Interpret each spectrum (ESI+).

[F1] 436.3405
**very strong (>50%)** 149.023 [C8H5O3+]
**medium (4-15%)** 57.070 [C4H9+] / 71.085 [C5H11+] / 167.033 [C8H7O4+]
C26H46NO4+; most likely C26H42O4 as [M+NH4]+. No structure assigned. Likely class: Benzene and substituted derivatives. Observed at 1.9 min.

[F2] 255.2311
**very strong (>50%)** 55.054 [C4H7+] / 57.070 [C4H9+ loss of C12H22O2] / 67.054 [C5H7+ loss of C11H24O2] / 69.070 [C5H9+ loss of C11H22O2] / 81.070 [C6H9+ loss of C10H22O2] / 83.085 [C6H11+ loss of C10H20O2] / 93.070 [C7H9+ loss of C9H22O2] / 95.085 [C7H11+ loss of C9H20O2] / 219.210 [C16H27+ loss of 2 H2O]
**strong (15-50%)** 97.101 [C7H13+ loss of C9H18O2] / 107.085 [C8H11+ loss of C8H20O2] / 121.101 [C9H13+ loss of C7H18O2] / 130.159 / 135.117 [C10H15+ loss of C6H16O2]
The ion is C16H31O2+. Likely class: Fatty Acyls. Observed at 1.9 min.

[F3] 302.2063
**very strong (>50%)** 86.096 [C5H12N+]
**strong (15-50%)** 199.180 [C11H23N2O+ loss of C3H5NO3]
**medium (4-15%)** 69.070 [C5H9+] / 189.123 [C8H17N2O3+ loss of C6H11NO] / 227.175 [C12H23N2O2+ loss of C2H5NO2]
**weak (<4%)** 70.065 / 72.080 / 84.080
C14H28N3O4+; most likely C14H27N3O4 as [M+H]+. No structure assigned. Observed at 2.0 min.

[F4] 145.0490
**very strong (>50%)** 99.044 [C5H7O2+ loss of CH2O2]
**strong (15-50%)** 62.929 / 71.049 [C4H7O+ loss of C2H2O3] / 121.966 / 127.039 [C6H7O3+ loss of H2O] / 145.049 [C6H9O4+ (precursor)]
**medium (4-15%)** 53.039 [C4H5+ loss of C2H4O4] / 55.018 [C3H3O+ loss of C3H6O3] / 57.034 [C3H5O+ loss of C3H4O3] / 81.033 [C5H5O+ loss of CH2O2 + H2O] / 85.028 [C4H5O2+ loss of C2H4O2] / 103.955 / 122.019
The ion is C6H9O4+. May be an in-source fragment. Observed at 2.0 min.

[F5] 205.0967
**very strong (>50%)** 146.060 [C9H8NO+ loss of C2H5NO] / 188.070 [C11H10NO2+ loss of NH3]
**strong (15-50%)** 118.065 [C8H8N+ (*c1c[nH]c2ccccc12)] / 144.080 [C10H10N+ loss of CH3NO2]
**medium (4-15%)** 120.081 / 132.080 [C9H10N+ (*Cc1c[nH]c2ccccc12)] / 142.065 [C10H8N+ loss of CH5NO2] / 143.073 / 159.091 [C10H11N2+ tryptophan immonium] / 170.060 [C11H8NO+ loss of H2O + NH3]
**weak (<4%)** 60.045 / 117.069 [C9H9+ loss of C2H4N2O2] / 130.065 [C9H8N+ indolylmethyl (quinolinium)] / 205.098 [C11H13N2O2+ (precursor)]
C11H12N2O2, seen as [M+H]+. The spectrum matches Tryptophan, C(N)(Cc1c[nH]c2ccccc12)C(=O)O (MSI level 2). Compound class: Organoheterocyclic compounds / Indoles and derivatives. Observed at 2.1 min.

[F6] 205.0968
**very strong (>50%)** 146.060 [C9H8NO+ loss of C2H5NO] / 188.070 [C11H10NO2+ loss of NH3]
**strong (15-50%)** 118.065 [C8H8N+ (*c1c[nH]c2ccccc12)] / 144.080 [C10H10N+ loss of CH3NO2]
**medium (4-15%)** 132.080 [C9H10N+ (*Cc1c[nH]c2ccccc12)] / 143.073 / 159.091 [C10H11N2+ tryptophan immonium] / 170.060 [C11H8NO+ loss of H2O + NH3]
**weak (<4%)** 115.054 [C9H7+ loss of C2H6N2O2] / 117.070 [C9H9+ loss of C2H4N2O2] / 120.081 / 130.065 [C9H8N+ indolylmethyl (quinolinium)] / 142.065 [C10H8N+ loss of CH5NO2] / 205.098 [C11H13N2O2+ (precursor)]
Putatively Tryptophan (C11H12N2O2, [M+H]+): NC(Cc1c[nH]c2ccccc12)C(=O)O. Class: Organoheterocyclic compounds > Indoles and derivatives. Observed at 2.3 min.

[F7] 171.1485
**very strong (>50%)** 72.044 [C3H6NO+ loss of C6H13N] / 89.071 [C3H9N2O+ loss of C6H10] / 171.149 [C9H19N2O+ (precursor)]
**strong (15-50%)** 55.054 [C4H7+ loss of C5H12N2O] / 83.085 [C6H11+ loss of C3H8N2O] / 84.044 [C4H6NO+ loss of C5H13N] / 130.050
**medium (4-15%)** 69.070 [C5H9+ loss of C4H10N2O] / 72.081 [C4H10N+ loss of C5H9NO] / 97.007 / 97.101 [C7H13+ loss of C2H6N2O] / 107.085 [C8H11+ loss of CH8N2O] / 125.096 [C8H13O+ loss of CH6N2] / 130.008
C9H19N2O+; most likely C9H18N2O as [M+H]+. No structure assigned. Observed at 2.5 min.
Candidates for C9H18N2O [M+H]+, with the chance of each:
- 3-Cyclohexyl-1,1-dimethylurea, CN(C)C(=O)NC1CCCCC1, p=0.14
- something else, p=0.86

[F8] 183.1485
**very strong (>50%)** 72.081 [C4H10N+ loss of C6H9NO] / 100.075 [C5H10NO+ loss of C5H9N]
**strong (15-50%)** 57.070 [C4H9+ loss of C6H10N2O]
**medium (4-15%)** 55.054 [C4H7+ loss of C6H12N2O] / 83.049 [C5H7O+ loss of C5H12N2] / 156.138 [C9H18NO+ loss of HCN]
**weak (<4%)** 84.081
The ion is C10H19N2O+. Observed at 2.5 min.

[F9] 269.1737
**very strong (>50%)** 67.054 [C5H7+] / 81.070 [C6H9+ loss of C9H16O4] / 93.070 [C7H9+ loss of C8H16O4] / 269.174 [C15H25O4+ (precursor)]
**strong (15-50%)** 55.054 [C4H7+] / 57.034 [C3H5O+] / 69.070 [C5H9+] / 79.054 [C6H7+ loss of C9H18O4] / 91.054 [C7H7+ loss of C8H18O4] / 95.085 [C7H11+ loss of C8H14O4] / 97.065 [C6H9O+ loss of C9H16O3] / 107.085 [C8H11+ loss of C7H14O4] / 149.132 [C11H17+ loss of C4H8O4] / 159.116 [C12H15+ loss of C3H10O4]
Level 3: related to the [M+H-H2O]+ ion of Dodecanedioic acid, O=C(O)CCCCCCCCCCC(=O)O, with +C3H4O (+56.0262 Da). Ion formula C15H25O4+. The link is tentative. Observed at 2.6 min.

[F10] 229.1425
**very strong (>50%)** 67.054 [C5H7+ loss of C7H14O4] / 109.101 [C8H13+ loss of C4H8O4] / 229.142 [C12H21O4+ (precursor)]
**strong (15-50%)** 57.034 [C3H5O+ loss of C9H16O3] / 81.070 [C6H9+ loss of C6H12O4] / 116.070 / 155.106 [C9H15O2+ loss of C3H6O2] / 173.117 [C9H17O3+ loss of C3H4O]
**medium (4-15%)** 55.054 [C4H7+ loss of C8H14O4] / 86.096 / 91.054 [C7H7+ loss of C5H14O4] / 95.085 [C7H11+ loss of C5H10O4] / 119.085 [C9H11+ loss of C3H10O4] / 147.116 [C11H15+ loss of CH6O4]
The ion is C12H21O4+. Observed at 2.6 min.

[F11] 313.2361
**very strong (>50%)** 67.054 [C5H7+] / 81.070 [C6H9+] / 93.070 [C7H9+] / 95.085 [C7H11+] / 277.216 [C18H29O2+ loss of 2 H2O] / 295.226 [C18H31O3+ loss of H2O]
**strong (15-50%)** 55.054 [C4H7+] / 69.070 [C5H9+] / 79.054 [C6H7+] / 83.085 [C6H11+] / 91.054 [C7H7+] / 97.101 [C7H13+] / 109.101 [C8H13+] / 139.111 [C9H15O+ loss of C9H18O3]
The ion is C18H33O4+. Observed at 2.6 min.
Candidates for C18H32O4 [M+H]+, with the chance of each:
- CCCCCC(=O)CCCC(=O)CCCCCCCC(=O)O (in silico), p=0.08
- something else, p=0.92

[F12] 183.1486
**very strong (>50%)** 72.081 [C4H10N+ loss of C6H9NO] / 100.075 [C5H10NO+ loss of C5H9N]
**strong (15-50%)** 57.070 [C4H9+ loss of C6H10N2O]
**medium (4-15%)** 55.054 [C4H7+ loss of C6H12N2O] / 83.049 [C5H7O+ loss of C5H12N2] / 100.894 / 113.963 / 141.921 / 156.138 [C9H18NO+ loss of HCN]
**weak (<4%)** 72.937 / 81.070 / 84.081 / 95.085 / 141.958
The ion is C10H19N2O+. Observed at 2.7 min.

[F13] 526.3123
**very strong (>50%)** 88.039 [C3H6NO2+] / 341.304 [C21H41O3+ loss of C3H8NO6P]
**strong (15-50%)** 57.070 [C4H9+] / 71.085 [C5H11+] / 98.984 [H4O4P+] / 106.050 [C3H8NO3+] / 155.010 [C3H8O5P+] / 421.270 [C21H42O6P+ loss of C3H7NO3]
**medium (4-15%)** 60.045 [C2H6NO+] / 69.070 [C5H9+] / 81.070 [C6H9+] / 85.101 [C6H13+] / 95.085 [C7H11+] / 354.299 [C21H40NO3+ loss of C3H9O6P]
[M+H]+ of LPS 18:0, C24H48NO9P. Observed at 2.8 min.

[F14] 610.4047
**very strong (>50%)** 88.039 [C3H6NO2+] / 98.984 [H4O4P+] / 425.397 [C27H53O3+ loss of C3H8NO6P]
**strong (15-50%)** 57.070 [C4H9+] / 60.044 [C2H6NO+] / 71.085 [C5H11+] / 106.050 [C3H8NO3+] / 155.010 [C3H8O5P+] / 505.364 [C27H54O6P+ loss of C3H7NO3]
**medium (4-15%)** 69.070 [C5H9+] / 81.070 [C6H9+] / 85.101 [C6H13+] / 95.085 [C7H11+] / 438.392 [C27H52NO3+ loss of C3H9O6P]
[M+H]+ of LPS 24:0, C30H60NO9P. Observed at 2.8 min.

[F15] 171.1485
**very strong (>50%)** 72.044 [C3H6NO+ loss of C6H13N] / 84.044 [C4H6NO+ loss of C5H13N] / 89.071 [C3H9N2O+ loss of C6H10] / 171.149 [C9H19N2O+ (precursor)]
**strong (15-50%)** 55.054 [C4H7+ loss of C5H12N2O] / 83.085 [C6H11+ loss of C3H8N2O] / 130.050
**medium (4-15%)** 69.070 [C5H9+ loss of C4H10N2O] / 72.081 [C4H10N+ loss of C5H9NO] / 79.054 [C6H7+ loss of C3H12N2O] / 81.070 [C6H9+ loss of C3H10N2O] / 97.101 [C7H13+ loss of C2H6N2O] / 107.085 [C8H11+ loss of CH8N2O] / 125.096 [C8H13O+ loss of CH6N2]
C9H19N2O+; most likely C9H18N2O as [M+H]+. No structure assigned. Observed at 2.9 min.
Candidates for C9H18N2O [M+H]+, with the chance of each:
- 3-Cyclohexyl-1,1-dimethylurea, CN(C)C(=O)NC1CCCCC1, p=0.14
- something else, p=0.86

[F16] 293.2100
**very strong (>50%)** 219.174 [C15H23O+ loss of C3H6O2] / 275.200 [C18H27O2+ loss of H2O] / 293.210 [C18H29O3+ (precursor)]
**strong (15-50%)** 55.054 [C4H7+] / 67.054 [C5H7+] / 79.054 [C6H7+] / 81.070 [C6H9+] / 91.054 [C7H7+] / 93.070 [C7H9+] / 95.049 [C6H7O+ loss of C12H22O2] / 95.085 [C7H11+ loss of C11H18O3] / 107.085 [C8H11+ loss of C10H18O3] / 149.096 [C10H13O+ loss of C8H16O2] / 151.111 [C10H15O+ loss of C8H14O2]
The ion is C18H29O3+. Observed at 2.9 min.

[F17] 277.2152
**very strong (>50%)** 93.070 [C7H9+ loss of C11H20O2] / 277.215 [C18H29O2+ (precursor)]
**strong (15-50%)** 55.054 [C4H7+] / 67.054 [C5H7+] / 79.054 [C6H7+ loss of C12H22O2] / 81.070 [C6H9+ loss of C12H20O2] / 91.054 [C7H7+ loss of C11H22O2] / 95.085 [C7H11+ loss of C11H18O2] / 105.070 [C8H9+ loss of C10H20O2] / 107.085 [C8H11+ loss of C10H18O2] / 121.101 [C9H13+ loss of C9H16O2] / 135.116 [C10H15+ loss of C8H14O2] / 149.132 [C11H17+ loss of C7H12O2]
**medium (4-15%)** 69.070 [C5H9+]
The ion is C18H29O2+. Observed at 2.9 min.

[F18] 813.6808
**very strong (>50%)** 184.073 [C5H15NO4P+]
**strong (15-50%)** 86.096 [C5H12N+] / 124.999 [C2H6O4P+]
**medium (4-15%)** 60.081 [C3H10N+] / 71.073 / 98.984 [H4O4P+]
**weak (<4%)** 104.107
SM 42:2;O2, C47H93N2O6P, [M+H]+; sphingomyelin by its class-specific fragments. Sum composition; the individual chains are not resolved. Observed at 3.0 min.

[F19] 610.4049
**very strong (>50%)** 88.039 [C3H6NO2+] / 98.984 [H4O4P+] / 425.397 [C27H53O3+ loss of C3H8NO6P]
**strong (15-50%)** 57.070 [C4H9+] / 60.044 [C2H6NO+] / 71.085 [C5H11+] / 106.050 [C3H8NO3+] / 155.010 [C3H8O5P+] / 505.363 [C27H54O6P+ loss of C3H7NO3]
**medium (4-15%)** 67.054 [C5H7+] / 81.070 [C6H9+] / 85.101 [C6H13+] / 95.085 [C7H11+] / 438.392 [C27H52NO3+ loss of C3H9O6P]
[M+H]+ of LPS 24:0, C30H60NO9P. Observed at 3.0 min.

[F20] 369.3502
**very strong (>50%)** 81.070 [C6H9+] / 369.350 [C27H45+ (precursor)]
**strong (15-50%)** 67.054 [C5H7+] / 69.070 [C5H9+] / 83.085 [C6H11+] / 93.070 [C7H9+] / 95.085 [C7H11+] / 105.070 [C8H9+] / 107.085 [C8H11+] / 109.101 [C8H13+] / 119.085 [C9H11+] / 135.116 [C10H15+] / 147.116 [C11H15+] / 161.132 [C12H17+]
The ion is C27H45+. Likely class: Steroids and steroid derivatives. Observed at 3.0 min.

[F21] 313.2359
**very strong (>50%)** 57.070 [C4H9+] / 67.054 [C5H7+] / 71.085 [C5H11+] / 81.070 [C6H9+] / 91.054 [C7H7+] / 95.085 [C7H11+] / 295.225 [C18H31O3+ loss of H2O]
**strong (15-50%)** 55.054 [C4H7+] / 69.070 [C5H9+] / 83.085 [C6H11+] / 85.101 [C6H13+] / 109.101 [C8H13+] / 141.127 [C9H17O+ loss of C9H16O3] / 277.215 [C18H29O2+ loss of 2 H2O]
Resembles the [M+H-2H2O]+ spectrum of 8-hydroxy-8-(3-octyloxiran-2-yl)octanoic acid (CCCCCCCCC1OC1C(O)CCCCCCC(=O)O, m/z 279.2319); the precursor differs by +H2O2. That gives C18H33O4+. Suggests two hydroxyls across a double bond. The scaffold is a hypothesis. Observed at 3.0 min.

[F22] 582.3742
**very strong (>50%)** 88.039 [C3H6NO2+] / 397.366 [C25H49O3+ loss of C3H8NO6P]
**strong (15-50%)** 57.070 [C4H9+] / 60.044 [C2H6NO+] / 71.085 [C5H11+] / 98.984 [H4O4P+] / 106.050 [C3H8NO3+] / 155.010 [C3H8O5P+] / 477.332 [C25H50O6P+ loss of C3H7NO3]
**medium (4-15%)** 67.054 [C5H7+] / 81.070 [C6H9+] / 85.101 [C6H13+] / 95.085 [C7H11+] / 410.361 [C25H48NO3+ loss of C3H9O6P]
[M+H]+ of LPS 22:0, C28H56NO9P. Observed at 3.0 min.

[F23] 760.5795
**very strong (>50%)** 184.073 [C5H15NO4P+]
**strong (15-50%)** 86.096 [C5H12N+] / 124.999 [C2H6O4P+]
**medium (4-15%)** 60.081 [C3H10N+]
**weak (<4%)** 71.073 / 98.984 / 104.107
phosphatidylcholine; PC 34:1; C42H82NO8P; [M+H]+. Observed at 3.0 min.

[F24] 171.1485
**very strong (>50%)** 72.044 [C3H6NO+ loss of C6H13N] / 84.044 [C4H6NO+ loss of C5H13N] / 89.071 [C3H9N2O+ loss of C6H10] / 171.149 [C9H19N2O+ (precursor)]
**strong (15-50%)** 55.054 [C4H7+ loss of C5H12N2O] / 83.085 [C6H11+ loss of C3H8N2O] / 130.049
**medium (4-15%)** 69.070 [C5H9+ loss of C4H10N2O] / 72.081 [C4H10N+ loss of C5H9NO]
**weak (<4%)** 79.054 / 93.057 / 94.060 / 97.101 / 98.096
C9H19N2O+; most likely C9H18N2O as [M+H]+. No structure assigned. Observed at 3.0 min.
Candidates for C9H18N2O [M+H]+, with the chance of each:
- 3-Cyclohexyl-1,1-dimethylurea, CN(C)C(=O)NC1CCCCC1, p=0.14
- something else, p=0.86

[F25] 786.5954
**very strong (>50%)** 184.073 [C5H15NO4P+]
**strong (15-50%)** 86.096 [C5H12N+] / 124.999 [C2H6O4P+]
**medium (4-15%)** 60.081 [C3H10N+] / 71.073 / 98.984 [H4O4P+]
**weak (<4%)** 104.107
Lipid: PC 36:2 (C44H84NO8P, [M+H]+). Observed at 3.1 min.

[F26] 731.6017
**very strong (>50%)** 184.073 [C5H15NO4P+]
**strong (15-50%)** 86.096 [C5H12N+] / 124.999 [C2H6O4P+]
**medium (4-15%)** 60.081 [C3H10N+]
**weak (<4%)** 71.073 / 98.984 / 104.107
sphingomyelin; SM 36:1;O2; C41H83N2O6P; [M+H]+. Observed at 3.1 min.

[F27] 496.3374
**very strong (>50%)** 86.096 [C5H12N+] / 104.107 [C5H14NO+] / 184.073 [C5H15NO4P+] / 496.334 [C24H51NO7P+ (precursor)]
**strong (15-50%)** 60.081 [C3H10N+] / 124.999 [C2H6O4P+]
**medium (4-15%)** 71.073 / 98.984 [H4O4P+] / 478.326 [C24H49NO6P+ loss of H2O]
**weak (<4%)** 57.070 / 71.085
Lipid: LPC 16:0 (C24H50NO7P, [M+H]+). Observed at 3.1 min.

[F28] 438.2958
**very strong (>50%)** 266.283 [C18H36N+ loss of C3H9O6P] / 284.293 [C18H38NO+ loss of C3H7O5P] / 438.298 [C21H45NO6P+ (precursor)]
**strong (15-50%)** 55.054 [C4H7+] / 57.070 [C4H9+] / 67.054 [C5H7+] / 69.070 [C5H9+] / 84.080 [C5H10N+] / 86.096 [C5H12N+] / 184.073 [C5H15NO4P+] / 420.286 [C21H43NO5P+ loss of H2O] / 429.294
**medium (4-15%)** 56.050 [C3H6N+] / 155.010 [C3H8O5P+]
C21H45NO6P+; most likely C21H44NO6P as [M+H]+. No structure assigned. Likely class: Glycerophospholipids. Observed at 3.1 min.
Candidates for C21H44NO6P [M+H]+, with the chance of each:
- CCCCCCCCCCCCCCC=CNCCOP(=O)(O)OCC(O)CO (in silico), p=0.06
- CCCCCCCCCCCCCCC=COCC(CO)OP(=O)(O)OCCN, p=0.05
- something else, p=0.89

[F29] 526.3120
**very strong (>50%)** 88.039 [C3H6NO2+] / 341.304 [C21H41O3+ loss of C3H8NO6P]
**strong (15-50%)** 57.070 [C4H9+] / 60.044 [C2H6NO+] / 71.085 [C5H11+] / 98.984 [H4O4P+] / 106.049 [C3H8NO3+] / 155.010 [C3H8O5P+] / 421.270 [C21H42O6P+ loss of C3H7NO3]
**medium (4-15%)** 67.054 [C5H7+] / 81.070 [C6H9+] / 85.101 [C6H13+] / 95.085 [C7H11+] / 354.299 [C21H40NO3+ loss of C3H9O6P]
[M+H]+ of LPS 18:0, C24H48NO9P. Observed at 3.1 min.

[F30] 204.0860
**very strong (>50%)** 60.044 [C2H6NO+ loss of C6H8O4] / 84.044 [C4H6NO+ loss of C4H8O4] / 126.055 [C6H8NO2+ loss of C2H6O3] / 138.055 [C7H8NO2+ loss of CH6O3] / 204.086 [C8H14NO5+ (precursor)]
**strong (15-50%)** 85.028 [C4H5O2+ loss of C4H9NO3] / 96.044 [C5H6NO+ loss of C3H8O4] / 97.028 [C5H5O2+ loss of C3H9NO3] / 98.060 [C5H8NO+ loss of C3H6O4] / 114.055 [C5H8NO2+ loss of C3H6O3] / 144.065 [C6H10NO3+ loss of C2H4O2] / 168.065 [C8H10NO3+ loss of 2 H2O]
**medium (4-15%)** 68.049 [C4H6N+ loss of C4H8O5] / 186.076 [C8H12NO4+ loss of H2O]
The ion is C8H14NO5+. Observed at 3.1 min.

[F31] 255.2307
**very strong (>50%)** 57.070 [C4H9+ loss of C12H22O2] / 69.070 [C5H9+ loss of C11H22O2] / 81.070 [C6H9+ loss of C10H22O2] / 95.085 [C7H11+ loss of C9H20O2] / 130.159
**strong (15-50%)** 55.054 [C4H7+] / 67.054 [C5H7+ loss of C11H24O2] / 71.085 [C5H11+ loss of C11H20O2] / 83.085 [C6H11+ loss of C10H20O2] / 93.070 [C7H9+ loss of C9H22O2] / 121.101 [C9H13+ loss of C7H18O2] / 135.117 [C10H15+ loss of C6H16O2] / 190.000 / 219.211 [C16H27+ loss of 2 H2O]
The ion is C16H31O2+. Likely class: Fatty Acyls. Observed at 3.2 min.

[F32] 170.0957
**very strong (>50%)** 170.096 [C12H12N+ (precursor)]
**strong (15-50%)** 92.049 [C6H6N+ loss of C6H6] / 93.057 [C6H7N+•]
**medium (4-15%)** 152.070
**weak (<4%)** 65.038 [C5H5+ loss of C7H7N] / 82.065 [C5H8N+ loss of C7H4] / 84.044 / 96.080 / 110.060 / 124.075 / 126.054 / 134.060 / 142.086 / 153.069 [C12H9+ loss of NH3]
The ion is C12H12N+. Likely class: Benzene and substituted derivatives. Observed at 3.2 min.

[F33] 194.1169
**very strong (>50%)** 135.044 [C8H7O2+ loss of C3H9N] / 194.117 [C11H16NO2+ (precursor)]
**strong (15-50%)** 58.065 [C3H8N+ loss of C8H8O2] / 108.961
**medium (4-15%)** 98.060 [C5H8NO+ loss of C6H8O] / 98.096 [C6H12N+ loss of C5H4O2] / 107.049 [C7H7O+ loss of C4H9NO] / 107.959 / 120.080 [C8H10N+ loss of C3H6O2] / 148.075 [C9H10NO+ loss of C2H6O] / 148.112 [C10H14N+ loss of CH2O2] / 152.950 / 153.040 / 158.096 [C11H12N+ loss of 2 H2O]
The ion is C11H16NO2+. Observed at 3.2 min.

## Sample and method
Organism: Mus musculus
Acquired on: Q Exactive
Sample metadata: health: uninfected; time: 89 days; stomach position: right; material: stomach tissue; method: C8 reverse phase, positive ESI, Q Exactive Plus, ddMS2
Project: Mice GIMap Stomach Positive
